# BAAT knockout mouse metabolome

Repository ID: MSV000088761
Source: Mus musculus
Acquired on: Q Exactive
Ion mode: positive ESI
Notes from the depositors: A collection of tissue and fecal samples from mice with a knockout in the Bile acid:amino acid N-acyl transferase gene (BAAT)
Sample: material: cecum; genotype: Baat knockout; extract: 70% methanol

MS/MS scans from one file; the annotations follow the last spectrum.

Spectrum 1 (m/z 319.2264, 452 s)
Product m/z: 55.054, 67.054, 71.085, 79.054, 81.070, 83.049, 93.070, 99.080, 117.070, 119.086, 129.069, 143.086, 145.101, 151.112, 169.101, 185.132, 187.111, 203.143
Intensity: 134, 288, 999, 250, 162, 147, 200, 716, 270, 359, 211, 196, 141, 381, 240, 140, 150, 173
annotation: C4H7+, C5H7+, C5H11+, C6H7+, C6H9+, C5H7O+, C7H9+, C6H11O+, C9H9+, C9H11+, C10H9+, C11H11+, C11H13+, C10H15O+, C13H13+, C14H17+, C13H15O+, C14H19O+
Spectrum 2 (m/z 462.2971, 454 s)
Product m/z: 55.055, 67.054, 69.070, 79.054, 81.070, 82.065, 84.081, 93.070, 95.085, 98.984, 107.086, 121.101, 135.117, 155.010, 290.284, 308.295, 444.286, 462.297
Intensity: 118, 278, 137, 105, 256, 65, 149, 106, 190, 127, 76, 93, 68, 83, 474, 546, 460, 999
annotation: C4H7+, C5H7+, C5H9+, C6H7+, C6H9+, C5H8N+, C5H10N+, C7H9+, C7H11+, H4O4P+, C8H11+, C9H13+, C10H15+, C3H8O5P+, C20H36N+, C20H38NO+, C23H43NO5P+ (H2O lost), C23H45NO6P+ (precursor)
Spectrum 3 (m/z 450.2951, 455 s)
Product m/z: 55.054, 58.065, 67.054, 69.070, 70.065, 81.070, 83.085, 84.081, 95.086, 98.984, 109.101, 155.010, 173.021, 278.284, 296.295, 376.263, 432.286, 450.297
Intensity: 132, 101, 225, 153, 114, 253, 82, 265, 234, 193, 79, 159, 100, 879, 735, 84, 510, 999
annotation: C4H7+, C3H8N+, C5H7+, C5H9+, C4H8N+, C6H9+, C6H11+, C5H10N+, C7H11+, H4O4P+, C8H13+, C3H8O5P+, C3H10O6P+, C19H36N+, C19H38NO+, -, C22H43NO5P+ (H2O lost), C22H45NO6P+ (precursor)
Spectrum 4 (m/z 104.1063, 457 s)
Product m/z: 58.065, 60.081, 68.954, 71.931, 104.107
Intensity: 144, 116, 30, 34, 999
annotation: C3H8N+ (C2H6O lost), C3H10N+ (C2H4O lost), -, -, C5H14NO+ (precursor)
Spectrum 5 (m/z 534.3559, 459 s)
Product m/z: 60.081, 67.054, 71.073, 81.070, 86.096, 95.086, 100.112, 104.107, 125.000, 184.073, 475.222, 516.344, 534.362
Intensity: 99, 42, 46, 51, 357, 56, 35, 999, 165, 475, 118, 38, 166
annotation: C3H10N+, C5H7+, -, C6H9+, C5H12N+, C7H11+, -, C5H14NO+, C2H6O4P+, C5H15NO4P+, -, -, -
Spectrum 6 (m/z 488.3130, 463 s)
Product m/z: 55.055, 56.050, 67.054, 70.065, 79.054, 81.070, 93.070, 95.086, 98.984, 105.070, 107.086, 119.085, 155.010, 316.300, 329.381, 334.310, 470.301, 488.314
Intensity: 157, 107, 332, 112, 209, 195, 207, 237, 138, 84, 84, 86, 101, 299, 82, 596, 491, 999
annotation: C4H7+, C3H6N+, C5H7+, C4H8N+, C6H7+, C6H9+, C7H9+, C7H11+, H4O4P+, C8H9+, C8H11+, C9H11+, C3H8O5P+, C22H38N+, -, C22H40NO+, C25H45NO5P+ (H2O lost), C25H47NO6P+ (precursor)
Spectrum 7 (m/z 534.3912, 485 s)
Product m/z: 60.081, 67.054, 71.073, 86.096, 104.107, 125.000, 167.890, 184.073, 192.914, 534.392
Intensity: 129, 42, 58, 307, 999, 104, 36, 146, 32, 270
annotation: C3H10N+, C5H7+, -, C5H12N+, C5H14NO+, C2H6O4P+, -, C5H15NO4P+, -, C28H57NO6P+ (precursor)
Spectrum 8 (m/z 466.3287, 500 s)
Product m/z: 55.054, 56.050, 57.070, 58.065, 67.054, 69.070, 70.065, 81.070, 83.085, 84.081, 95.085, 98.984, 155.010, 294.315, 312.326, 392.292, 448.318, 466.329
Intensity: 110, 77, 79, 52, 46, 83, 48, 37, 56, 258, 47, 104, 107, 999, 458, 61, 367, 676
annotation: C4H7+, C3H6N+, C4H9+, C3H8N+, C5H7+, C5H9+, C4H8N+, -, C6H11+, C5H10N+, C7H11+, H4O4P+, C3H8O5P+, C20H40N+, C20H42NO+, C20H43NO4P+ (C3H6O2 lost), C23H47NO5P+ (H2O lost), C23H49NO6P+ (precursor)
Spectrum 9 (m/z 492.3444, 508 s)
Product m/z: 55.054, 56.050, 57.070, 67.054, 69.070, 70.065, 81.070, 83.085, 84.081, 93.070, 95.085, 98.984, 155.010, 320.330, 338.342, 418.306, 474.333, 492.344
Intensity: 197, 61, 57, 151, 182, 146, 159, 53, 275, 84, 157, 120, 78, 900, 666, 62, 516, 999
annotation: C4H7+, C3H6N+, C4H9+, C5H7+, C5H9+, C4H8N+, C6H9+, C6H11+, C5H10N+, C7H9+, C7H11+, H4O4P+, C3H8O5P+, C22H42N+, C22H44NO+, -, C25H49NO5P+ (H2O lost), C25H51NO6P+ (precursor)
Spectrum 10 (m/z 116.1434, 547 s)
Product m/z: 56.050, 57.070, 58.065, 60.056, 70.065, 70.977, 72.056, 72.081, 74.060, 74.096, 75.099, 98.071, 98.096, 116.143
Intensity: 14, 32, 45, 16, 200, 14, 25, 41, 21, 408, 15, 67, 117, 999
annotation: -, C4H9+ (C3H9N lost), C3H8N+ (C4H10 lost), -, -, -, -, C4H10N+ (C3H8 lost), -, C4H12N+ (C3H6 lost), -, -, -, C7H18N+ (precursor)

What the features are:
1 (319.2264): Composition C20H31O3+; not identified further.
2 (462.2971): Composition C23H45NO6P+; not identified further. Likely class: Glycerophospholipids.
3 (450.2951): Composition C22H45NO6P+; not identified further. Likely class: Glycerophospholipids.
4 (104.1063): Composition C5H14NO+; not identified further. Likely class: Organonitrogen compounds.
5 (534.3559): lysophosphatidylcholine; LPC 19:2; C27H52NO7P; [M+H]+.
6 (488.3130): Likely formula C25H46NO6P ([M+H]+, ion C25H47NO6P+).
Possible structures for C25H46NO6P [M+H]+ (probability): CCCCCC=CCC=CCC=CCC=CCCCCNCCOP(=O)(O)OCC(O)CO (in silico) (0.14) | CCCCCC=CCC=CCCCCCCCCC#COCC(O)COP(=O)(O)OCCN (0.06) | other (0.80)
7 (534.3912): Composition C28H57NO6P+; not identified further. Likely class: Glycerophospholipids.
8 (466.3287): Composition C23H49NO6P+; not identified further. Likely class: Glycerophospholipids.
9 (492.3444): Lipid LPE O-20:2 (C25H50NO6P, [M+H]+); chains and positions are not fixed.
10 (116.1434): Likely formula C7H17N ([M+H]+, ion C7H18N+). Likely class: Organonitrogen compounds.
Possible structures for C7H17N [M+H]+ (probability): N,N-diethylpropan-2-amine, CCN(CC)C(C)C (0.10) | CCCN(CC)CC (0.06) | other (0.84)
